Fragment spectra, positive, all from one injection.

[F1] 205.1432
[59.0491,100%] [C3H7O+]
[89.0596,96%] [C4H9O2+]
[147.1017,28%] [C7H15O3+ (loss of C3H6O)]
[103.0753,24%] [C5H11O2+]
[149.0233,21%]
[87.0440,15%] [C4H7O2+]
[205.1438,14%] [C10H21O4+ precursor]
[57.0699,13%] [C4H9+]
[118.0686,11%]
[101.0597,11%] [C5H9O2+]
[57.0335,9%] [C3H5O+]
[100.0756,8%]
[130.0863,7%]
[72.0808,6%]
[76.0215,6%]
Assignment: Ion formula C10H21O4+; adduct and structure open. CE 30.
Chance of each structure for C10H20O4 [M+H]+: 17% 1,4,7,11-tetraoxacyclotetradecane, C1COCCCOCCOCCOC1; 4% 1,4,8,11-tetraoxacyclotetradecane, C1COCCOCCCOCCOC1; 79% other

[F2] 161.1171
[59.0491,100%] [C3H7O+]
[133.0590,41%]
[45.0335,32%] [C2H5O+]
[105.0700,28%]
[119.0856,27%]
[133.1014,26%]
[121.0635,24%]
[101.0597,24%] [C5H9O2+ (loss of C3H8O)]
[134.0715,23%]
[103.0754,22%] [C5H11O2+ (loss of C3H6O)]
Assignment: Ion formula C8H17O3+; adduct and structure open. CE 30.

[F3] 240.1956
[240.1957,100%] [C14H26NO2+ precursor]
[194.1903,17%] [C13H24N+ (loss of CH2O2)]
[95.0854,16%] [C7H11+]
[69.0698,13%] [C5H9+]
[83.0854,10%] [C6H11+]
[81.0698,9%] [C6H9+]
[97.1010,8%] [C7H13+]
[121.1011,8%] [C9H13+]
[229.1260,7%]
[177.1638,7%] [C13H21+ (loss of CH5NO2)]
[55.0542,7%] [C4H7+]
[229.1299,6%]
[229.1333,6%]
[222.1852,6%] [C14H24NO+ (loss of H2O)]
[57.0698,6%] [C4H9+]
[67.0542,6%] [C5H7+]
[212.2008,6%] [C13H26NO+ (loss of CO)]
[109.1011,5%] [C8H13+]
[138.1277,5%] [C9H16N+]
[93.0698,5%] [C7H9+]
[107.0854,4%] [C8H11+]
[195.1744,4%] [C13H23O+ (loss of CH3NO)]
Assignment: Ion formula C14H26NO2+; adduct and structure open. CE 30.

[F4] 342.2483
[325.2219,100%] [C15H33O7+ (loss of NH3)]
[59.0491,45%] [C3H7O+]
[89.0596,36%] [C4H9O2+]
[103.0752,20%] [C5H11O2+]
[147.1016,15%] [C7H15O3+]
[229.1298,7%]
[133.0859,7%] [C6H13O3+]
[342.2480,6%] [C15H36NO7+ precursor]
[229.1337,6%]
[229.1260,6%]
[205.1433,4%]
Assignment: Ion C15H36NO7+, likely [M+NH4]+ of C15H32O7; structure open. Likely class: Organooxygen compounds. CE 30.
Chance of each structure for C15H32O7 [M+NH4]+: 11% CCOCCOCCOCCOCCOCCOCCOC; 8% COCCOCCCOCCOCCOCCOCCOC (in silico); 3% OCCCOCCCOCCCOCCOCCOCCO (in silico); 78% other

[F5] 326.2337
[326.2308,100%] [C18H32NO4+ precursor]
[59.0491,94%] [C3H7O+]
[291.1953,66%] [C18H27O3+ (loss of H2O + NH3)]
[273.1849,66%] [C18H25O2+ (loss of 2 H2O + NH3)]
[290.2113,65%] [C18H28NO2+ (loss of 2 H2O)]
[89.0596,59%]
[308.2220,59%] [C18H30NO3+ (loss of H2O)]
[103.0752,34%] [C5H11O2+]
[121.1012,32%] [C9H13+]
[255.1743,29%] [C18H23O+ (loss of H9NO3)]
[93.0698,27%] [C7H9+]
[81.0698,26%] [C6H9+]
[135.1169,26%] [C10H15+]
[67.0542,26%] [C5H7+]
[95.0854,24%] [C7H11+]
[60.0524,24%]
[147.1016,23%] [C7H15O3+]
[272.2011,22%] [C18H26NO+ (loss of 3 H2O)]
[263.2005,20%] [C17H27O2+ (loss of CH5NO2)]
[90.0629,20%]
[133.1012,20%] [C10H13+]
[229.1377,20%]
Assignment: Ion formula C18H32NO4+; adduct and structure open. CE 30.

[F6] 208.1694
[180.1747,100%] [C12H22N+ (loss of CO)]
[124.1121,24%] [C8H14N+ (loss of C5H8O)]
[81.0698,23%] [C6H9+]
[110.0964,17%] [C7H12N+ (loss of C6H10O)]
[93.0698,17%] [C7H9+]
[138.1277,16%] [C9H16N+ (loss of C4H6O)]
[96.0806,16%] [C6H10N+]
[79.0542,16%] [C6H7+]
[95.0854,15%] [C7H11+]
[55.0542,15%] [C4H7+]
[107.0854,14%] [C8H11+]
[67.0542,14%] [C5H7+]
[57.0698,12%] [C4H9+]
[69.0698,10%] [C5H9+]
[82.0650,9%] [C5H8N+]
[121.1011,9%] [C9H13+ (loss of C4H9NO)]
[163.1482,9%] [C12H19+ (loss of CH3NO)]
[71.0855,8%] [C5H11+]
[84.0807,7%] [C5H10N+]
[208.1696,6%] [C13H22NO+ precursor]
[83.0854,5%] [C6H11+]
[190.1590,5%] [C13H20N+ (loss of H2O)]
Assignment: Ion formula C13H22NO+; adduct and structure open. CE 30.

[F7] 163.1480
[163.1481,100%] [C12H19+ precursor]
[107.0854,33%] [C8H11+ (loss of C4H8)]
[121.1011,30%] [C9H13+ (loss of C3H6)]
[95.0854,23%] [C7H11+ (loss of C5H8)]
[81.0698,23%] [C6H9+ (loss of C6H10)]
[93.0698,21%] [C7H9+ (loss of C5H10)]
[79.0542,11%] [C6H7+ (loss of C6H12)]
[69.0699,7%] [C5H9+ (loss of C7H10)]
[135.1168,7%] [C10H15+ (loss of C2H4)]
[67.0542,6%] [C5H7+ (loss of C7H12)]
[83.0854,5%] [C6H11+ (loss of C6H8)]
[55.0542,5%] [C4H7+]
[122.0713,3%]
[54.0338,3%]
[81.0447,2%]
[109.1011,2%] [C8H13+ (loss of C4H6)]
[136.0870,2%]
[91.0541,2%] [C7H7+ (loss of C5H12)]
[57.0698,1%] [C4H9+]
Assignment: Ion formula C12H19+; adduct and structure open. CE 30.

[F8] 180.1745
[180.1747,100%] [C12H22N+ precursor]
[81.0698,7%] [C6H9+ (loss of C6H13N)]
[95.0854,5%] [C7H11+ (loss of C5H11N)]
[93.0698,5%] [C7H9+ (loss of C5H13N)]
[107.0854,5%] [C8H11+ (loss of C4H11N)]
[55.0542,5%] [C4H7+]
[96.0806,4%] [C6H10N+ (loss of C6H12)]
[163.1481,4%] [C12H19+ (loss of NH3)]
[121.1011,4%] [C9H13+ (loss of C3H9N)]
[79.0542,4%] [C6H7+]
[124.1121,4%] [C8H14N+ (loss of C4H8)]
[110.0964,3%] [C7H12N+ (loss of C5H10)]
[67.0542,3%] [C5H7+]
[84.0807,3%] [C5H10N+ (loss of C7H12)]
[69.0699,3%] [C5H9+]
[82.0650,2%] [C5H8N+ (loss of C7H14)]
[97.1011,2%] [C7H13+ (loss of C5H9N)]
[70.0651,2%] [C4H8N+]
[83.0854,2%] [C6H11+ (loss of C6H11N)]
[138.1277,2%] [C9H16N+ (loss of C3H6)]
[98.0963,2%] [C6H12N+ (loss of C6H10)]
[109.1011,2%] [C8H13+ (loss of C4H9N)]
Assignment: Ion formula C12H22N+; adduct and structure open. Co-elutes with F6, which gives this ion as a fragment: possibly formed in the source. CE 30.

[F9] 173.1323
[173.1326,100%] [C13H17+ precursor]
[131.0856,42%] [C10H11+ (loss of C3H6)]
[145.1014,10%] [C11H13+ (loss of C2H4)]
[117.0700,8%] [C9H9+ (loss of C4H8)]
[91.0542,6%] [C7H7+ (loss of C6H10)]
[105.0699,4%] [C8H9+ (loss of C5H8)]
Assignment: Ion formula C13H17+; adduct and structure open. CE 30.

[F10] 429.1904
[133.0648,100%] [C9H9O+]
[429.1897,18%] [C24H29O7+ precursor]
[279.1226,11%] [C15H19O5+]
[229.1260,9%]
[411.1798,5%] [C24H27O6+ (loss of H2O)]
[105.0697,5%] [C8H9+]
Assignment: Best ion formula, uncertain: C24H29O7+. CE 30.

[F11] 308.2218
[308.2216,100%] [C18H30NO3+ precursor]
[290.2115,82%] [C18H28NO2+ (loss of H2O)]
[291.1956,74%] [C18H27O3+ (loss of NH3)]
[273.1850,63%] [C18H25O2+ (loss of H2O + NH3)]
[229.1338,56%]
[229.1300,45%]
[272.2010,38%] [C18H26NO+ (loss of 2 H2O)]
[263.2005,36%] [C17H27O2+ (loss of CH3NO)]
[255.1741,36%] [C18H23O+ (loss of 2 H2O + NH3)]
[229.1244,29%]
[229.1371,25%]
[133.1011,23%] [C10H13+]
[147.1168,22%] [C11H15+]
[81.0698,21%] [C6H9+]
[93.0698,21%] [C7H9+]
[105.0697,17%] [C8H9+]
[95.0855,16%] [C7H11+]
[161.0960,15%] [C11H13O+]
[229.1188,15%]
[67.0543,14%] [C5H7+]
[175.1118,14%] [C12H15O+]
[107.0855,14%] [C8H11+]
Assignment: Ion formula C18H30NO3+; adduct and structure open. May be an in-source fragment of F5. CE 30.

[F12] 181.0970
[135.0917,100%] [C8H11N2+ (loss of CH2O2)]
[181.0972,73%] [C9H13N2O2+ precursor]
[137.1073,58%] [C8H13N2+ (loss of CO2)]
[163.1482,24%]
[83.0854,19%] [C6H11+ (loss of C3H2N2O2)]
[55.0542,17%] [C4H7+]
[81.0698,14%] [C6H9+]
[95.0854,12%] [C7H11+ (loss of C2H2N2O2)]
[69.0699,12%] [C5H9+]
[153.1022,11%] [C8H13N2O+ (loss of CO)]
[107.0855,10%] [C8H11+ (loss of CH2N2O2)]
[121.1012,9%]
[97.1011,9%] [C7H13+ (loss of C2N2O2)]
[163.0867,8%] [C9H11N2O+ (loss of H2O)]
[111.0803,6%] [C7H11O+ (loss of C2H2N2O)]
[93.0698,6%] [C7H9+ (loss of C2H4N2O2)]
[67.0542,6%] [C5H7+]
[97.0647,5%] [C6H9O+ (loss of C3H4N2O)]
[79.0542,4%] [C6H7+]
Assignment: Ion formula C9H13N2O2+; adduct and structure open. CE 30.

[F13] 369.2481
[89.0596,100%] [C4H9O2+]
[59.0491,86%] [C3H7O+]
[369.2482,63%] [C17H37O8+ precursor]
[133.0859,46%] [C6H13O3+]
[147.1016,37%] [C7H15O3+]
[103.0752,35%] [C5H11O2+]
[191.1278,20%] [C9H19O4+]
[229.1299,15%]
[229.1256,13%]
[205.1434,13%] [C10H21O4+]
[229.1345,11%]
[229.1229,10%]
[87.0440,9%] [C4H7O2+]
[311.2064,8%] [C14H31O7+ (loss of C3H6O)]
[101.0596,8%] [C5H9O2+]
[161.1173,7%] [C8H17O3+]
[209.1382,6%] [C9H21O5+]
[249.1696,6%] [C12H25O5+]
[229.1389,6%]
[229.1201,5%]
[324.3260,5%]
[177.1121,5%] [C8H17O4+]
Assignment: Ion C17H37O8+, likely [M+H]+ of C17H36O8; structure open. Likely class: Organooxygen compounds. CE 30.

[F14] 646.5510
[646.5510,100%] [C39H72N3O4+ precursor]
[210.1852,39%] [C13H24NO+]
[227.2117,12%] [C13H27N2O+]
[385.3099,9%] [C26H41O2+]
[81.0698,7%] [C6H9+]
[437.3733,7%] [C26H49N2O3+]
[95.0854,6%] [C7H11+]
[402.3366,6%] [C26H44NO2+]
[384.3260,5%] [C26H42NO+]
[629.5247,4%] [C39H69N2O4+ (loss of NH3)]
[403.3205,4%] [C26H43O3+]
[637.9549,4%]
[109.1011,4%] [C8H13+]
[89.0596,3%]
[209.2012,3%] [C13H25N2+]
[121.1011,3%] [C9H13+]
[93.0698,2%] [C7H9+]
[107.0854,2%] [C8H11+]
[229.1299,2%]
[367.2995,2%]
[420.3471,2%] [C26H46NO3+]
[119.0855,2%] [C9H11+]
Assignment: Best ion formula, uncertain: C39H72N3O4+. CE 30.
Chance of each structure for C39H71N3O4 [M+H]+: 25% CCCCCCC1CC(C2NC(C3CCC(OC4CCCCC4)CC3)NC(C3CCC(OC4CCCCC4)CC3)N2)C(O)CC1O; 75% other

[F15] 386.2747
[369.2481,100%] [C17H37O8+ (loss of NH3)]
[89.0596,61%] [C4H9O2+]
[59.0491,42%] [C3H7O+]
[133.0859,22%] [C6H13O3+]
[386.2748,20%] [C17H40NO8+ precursor]
[103.0752,17%] [C5H11O2+]
[147.1016,16%] [C7H15O3+]
[229.1299,9%]
[229.1336,8%]
[229.1365,6%]
[191.1278,6%] [C9H19O4+]
[229.1246,5%]
[205.1435,5%] [C10H21O4+]
[101.0596,4%] [C5H9O2+]
Assignment: Ion C17H40NO8+, likely [M+NH4]+ of C17H36O8; structure open. Likely class: Organooxygen compounds. CE 30.

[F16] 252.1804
[89.0596,100%] [C4H9O2+]
[235.1539,89%] [C11H23O5+ (loss of NH3)]
[229.1345,67%]
[252.1803,54%] [C11H26NO5+ precursor]
[133.0859,34%] [C6H13O3+]
[177.1121,29%] [C8H17O4+ (loss of C3H9NO)]
[229.1239,25%]
[229.1195,22%]
[59.0491,19%] [C3H7O+]
[229.1375,14%]
[73.0284,11%] [C3H5O2+]
[229.1403,11%]
[87.0439,9%] [C4H7O2+]
[147.1015,7%] [C7H15O3+]
[130.0862,5%]
Assignment: Ion C11H26NO5+, likely [M+NH4]+ of C11H22O5; structure open. CE 30.
Chance of each structure for C11H22O5 [M+NH4]+: 34% 2-methyl-1,4,7,10,13-pentaoxacyclopentadecane, CC1COCCOCCOCCOCCO1; 66% other

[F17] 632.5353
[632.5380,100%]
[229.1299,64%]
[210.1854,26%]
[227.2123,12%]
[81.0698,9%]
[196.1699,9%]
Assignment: Not annotated. CE 30.

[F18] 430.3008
[413.2743,100%] [C19H41O9+ (loss of NH3)]
[89.0596,67%] [C4H9O2+]
[59.0491,46%] [C3H7O+]
[430.2998,43%] [C19H44NO9+ precursor]
[229.1301,33%]
[229.1333,29%]
[229.1370,23%]
[229.1237,23%]
[133.0859,22%] [C6H13O3+]
[103.0752,18%] [C5H11O2+]
[147.1016,17%] [C7H15O3+]
[216.1230,16%] [C10H18NO4+]
[229.1192,11%]
[133.0648,10%] [C9H9O+]
[229.1399,10%]
[191.1278,9%] [C9H19O4+]
[87.0440,6%] [C4H7O2+]
[123.1168,6%] [C9H15+]
[159.0653,6%] [C7H11O4+]
[430.2963,6%] [C19H44NO9+ precursor]
[101.0597,6%] [C5H9O2+]
[311.2946,5%]
Assignment: Ion formula C19H44NO9+; adduct and structure open. Likely class: Organooxygen compounds. CE 30.

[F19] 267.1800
[89.0596,100%] [C4H9O2+]
[59.0491,60%] [C3H7O+]
[133.0859,57%] [C6H13O3+]
[267.1796,42%] [C12H27O6+ precursor]
[267.1764,37%]
[147.1016,25%] [C7H15O3+]
[103.0752,17%] [C5H11O2+]
[191.1278,11%] [C9H19O4+ (loss of C3H8O2)]
[209.1383,9%] [C9H21O5+ (loss of C3H6O)]
[87.0439,6%] [C4H7O2+]
[130.0862,5%]
[151.0965,4%] [C6H15O4+]
[120.0807,4%]
Assignment: Ion formula C12H27O6+; adduct and structure open. Likely class: Organooxygen compounds. CE 30.

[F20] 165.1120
[45.0335,100%] [C2H5O+]
[59.0491,70%] [C3H7O+]
[89.0596,59%] [C4H9O2+ (loss of C3H8O2)]
[121.0648,55%]
[165.1130,41%] [C7H17O4+ precursor]
[93.0699,32%] [C7H9+ (loss of H8O4)]
[103.0754,29%] [C5H11O2+ (loss of C2H6O2)]
[107.0703,27%] [C4H11O3+ (loss of C3H6O)]
[42.0339,20%]
[95.0492,18%] [C6H7O+ (loss of CH10O3)]
[81.0699,18%] [C6H9+ (loss of CH8O4)]
[91.0542,17%]
[123.0806,16%]
[95.0855,15%]
Assignment: Ion C7H17O4+, likely [M+H]+ of C7H16O4; structure open. Likely class: Organooxygen compounds. CE 30.

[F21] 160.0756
[160.0757,100%] [C10H10NO+ precursor]
[132.0808,6%] [C9H10N+ (loss of CO)]
[130.0652,3%] [C9H8N+ (loss of CH2O)]
[97.1010,1%]
[115.0542,1%] [C9H7+ (loss of CH3NO)]
[83.0855,1%]
[55.0542,1%] [C4H7+]
[125.0960,1%]
[142.0652,1%] [C10H8N+ (loss of H2O)]
[143.0729,1%]
[131.0729,1%]
Assignment: Ion C10H10NO+, likely [M+H]+ of C10H9NO; structure open. Likely class: Indoles and derivatives. CE 30.
Chance of each structure for C10H9NO [M+H]+: 33% Indole-3-acetaldehyde, O=CCc1c[nH]c2ccccc12; 67% other

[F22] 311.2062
[89.0596,100%] [C4H9O2+]
[294.2064,87%]
[311.2067,63%] [C14H31O7+ precursor]
[59.0491,60%] [C3H7O+]
[229.1327,59%]
[277.1797,53%]
[259.1693,49%]
[276.1958,49%]
[147.1016,47%] [C7H15O3+]
[229.1236,44%]
[137.0961,40%] [C9H13O+]
[133.0860,39%] [C6H13O3+]
[103.0753,31%] [C5H11O2+]
[229.1300,29%]
[95.0855,27%] [C7H11+]
[139.0754,27%] [C8H11O2+]
[133.1012,26%] [C10H13+]
[209.1171,26%] [C12H17O3+]
[81.0698,26%] [C6H9+]
[156.1018,24%]
[93.0697,24%] [C7H9+]
[121.1012,23%] [C9H13+]
Assignment: Ion formula C14H31O7+; adduct and structure open. Another ion of the same compound would help confirm this. CE 30.

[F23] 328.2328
[311.2063,100%] [C14H31O7+ (loss of NH3)]
[89.0596,56%] [C4H9O2+]
[59.0491,27%] [C3H7O+]
[133.0859,20%] [C6H13O3+]
[147.1016,12%] [C7H15O3+]
[103.0752,12%] [C5H11O2+]
[229.1297,7%]
[328.2328,6%] [C14H34NO7+ precursor]
[229.1257,6%]
[229.1335,6%]
[229.1236,5%]
[229.1369,4%]
Assignment: Ion C14H34NO7+, likely [M+NH4]+ of C14H30O7; structure open. Likely class: Organooxygen compounds. CE 30.
Chance of each structure for C14H30O7 [M+NH4]+: 10% OCCCOCCOCCOCCOCCOCCCO; 5% OCCCOCCCOCCOCCOCCOCCO (in silico); 4% CC(O)COC(C)COCCOCCOCCOCCO (in silico); 81% other

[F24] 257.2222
[240.1958,100%] [C14H26NO2+ (loss of NH3)]
[257.2224,43%] [C14H29N2O2+ precursor]
[194.1904,14%] [C13H24N+ (loss of CH5NO2)]
[229.1298,11%]
[95.0854,10%] [C7H11+]
[229.1347,8%]
[229.1252,8%]
[177.1638,7%] [C13H21+ (loss of CH8N2O2)]
[212.2009,7%] [C13H26NO+ (loss of CH3NO)]
[81.0698,7%] [C6H9+]
[175.0900,7%]
[69.0699,7%] [C5H9+]
[93.0117,6%]
[121.1012,6%] [C9H13+]
[229.1375,5%]
[97.1011,5%] [C7H13+]
[83.0855,5%] [C6H11+]
[229.1214,5%]
[222.1852,4%] [C14H24NO+ (loss of H2O + NH3)]
Assignment: Ion C14H29N2O2+, likely [M+H]+ of C14H28N2O2; structure open. Likely class: Fatty Acyls. CE 30.
Chance of each structure: 44% tetradecanediamide, NC(=O)CCCCCCCCCCCCC(N)=O as [M+H]+; 7% 13-cyanotridecanoic acid, N#CCCCCCCCCCCCCC(=O)O as [M+NH4]+; 49% other

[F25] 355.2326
[89.0596,100%] [C4H9O2+]
[133.0859,60%] [C6H13O3+]
[355.2324,51%] [C16H35O8+ precursor]
[229.1351,44%]
[59.0491,42%] [C3H7O+]
[229.1268,35%]
[229.1225,28%]
[229.1388,24%]
[147.1015,23%] [C7H15O3+]
[261.0215,23%]
[103.0752,17%] [C5H11O2+]
[191.1278,14%] [C9H19O4+]
[177.1125,12%] [C8H17O4+]
[87.0441,10%] [C4H7O2+]
[229.1192,10%]
[81.0699,9%] [C6H9+]
[297.1907,8%] [C13H29O7+ (loss of C3H6O)]
[253.1647,7%] [C11H25O6+]
Assignment: Ion C16H35O8+, likely [M+H]+ of C16H34O8; structure open. Likely class: Organooxygen compounds. CE 30.
Chance of each structure for C16H34O8 [M+H]+: 23% COCCOCCOCCOCCOCCOCCOCCOC; 5% COCCOCCOCCOCCOCCOCCOCCCO; 72% other
